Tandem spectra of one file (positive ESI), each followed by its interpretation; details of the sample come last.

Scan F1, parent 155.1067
55.0548 ... 340 = C4H7+, 57.0340 ... 65 = C3H5O+ loss of C6H10O, 57.0704 ... 110 = C4H9+ loss of C5H6O2, 67.0546 ... 999 = C5H7+ loss of C4H8O2, 69.0338 ... 55 = C4H5O+ loss of C5H10O, 69.0701 ... 98 = C5H9+ loss of C4H6O2, 71.0494 ... 219 = C4H7O+ loss of C5H8O, 71.0858 ... 381 = C5H11+ loss of C4H4O2, 72.9374 ... 326, 81.0699 ... 201 = C6H9+ loss of C3H6O2, 83.0858 ... 41 = C6H11+ loss of C3H4O2, 84.0444 ... 54, 85.0285 ... 282 = C4H5O2+ loss of C5H10, 90.9477 ... 135, 91.0543 ... 129 = C7H7+ loss of C2H8O2, 93.0700 ... 152 = C7H9+ loss of C2H6O2, 95.0489 ... 80 = C6H7O+ loss of C3H8O, 95.0855 ... 970 = C7H11+ loss of C2H4O2, 99.0442 ... 93 = C5H7O2+ loss of C4H8, 99.0804 ... 212 = C6H11O+ loss of C3H4O, 109.1012 ... 505 = C8H13+ loss of CH2O2, 113.0598 ... 44 = C6H9O2+ loss of C3H6, 113.9636 ... 461, 119.0853 ... 115 = C9H11+ loss of 2 H2O, 127.1120 ... 79 = C8H15O+ loss of CO, 131.9743 ... 263, 137.0958 ... 119 = C9H13O+ loss of H2O, 155.1069 ... 156 = C9H15O2+ (precursor)
Ion formula C9H15O2+; adduct and structure open. Confidence 1.00. Retention 8.5 min.
Ranked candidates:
  5-pentyl-3H-furan-2-one, CCCCCC1=CCC(=O)O1 as [M+H]+: 0.10
  4-oxononanoic acid, CCCCCC(=O)CCC(=O)O as [M+H-H2O]+: 0.06
  something else: 0.84

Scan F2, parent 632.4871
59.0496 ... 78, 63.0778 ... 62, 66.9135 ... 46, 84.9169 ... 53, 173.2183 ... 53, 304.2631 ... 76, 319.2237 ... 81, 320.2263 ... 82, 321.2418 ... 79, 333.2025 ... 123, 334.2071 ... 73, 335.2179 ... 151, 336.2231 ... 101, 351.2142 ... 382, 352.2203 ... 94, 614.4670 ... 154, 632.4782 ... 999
No annotation. Retention 8.6 min.

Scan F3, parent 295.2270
55.0547 ... 207 = C4H7+, 67.0546 ... 422 = C5H7+, 69.0702 ... 317 = C5H9+, 71.0859 ... 352 = C5H11+, 79.0544 ... 250 = C6H7+, 81.0701 ... 617 = C6H9+, 83.0857 ... 250 = C6H11+, 91.0542 ... 211 = C7H7+, 93.0699 ... 458 = C7H9+, 95.0493 ... 158 = C6H7O+, 95.0855 ... 548 = C7H11+, 97.1013 ... 184 = C7H13+, 99.0803 ... 196 = C6H11O+, 105.0698 ... 185 = C8H9+, 107.0855 ... 312 = C8H11+, 109.1011 ... 346 = C8H13+, 111.0805 ... 233 = C7H11O+, 119.0856 ... 241 = C9H11+, 121.1012 ... 308, 125.0961 ... 168 = C8H13O+, 133.1012 ... 221 = C10H13+, 135.1167 ... 243 = C10H15+, 137.0962 ... 306 = C9H13O+, 147.1166 ... 220 = C11H15+, 151.1117 ... 288 = C10H15O+, 165.1278 ... 228 = C11H17O+, 277.2162 ... 999 = C18H29O2+ loss of H2O, 295.2266 ... 821 = C18H31O3+ (precursor)
Ion formula C18H31O3+; adduct and structure open. Confidence 1.00. Retention 8.6 min.

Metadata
Source given for the study: environmental samples
Instrument: Q Exactive
Method: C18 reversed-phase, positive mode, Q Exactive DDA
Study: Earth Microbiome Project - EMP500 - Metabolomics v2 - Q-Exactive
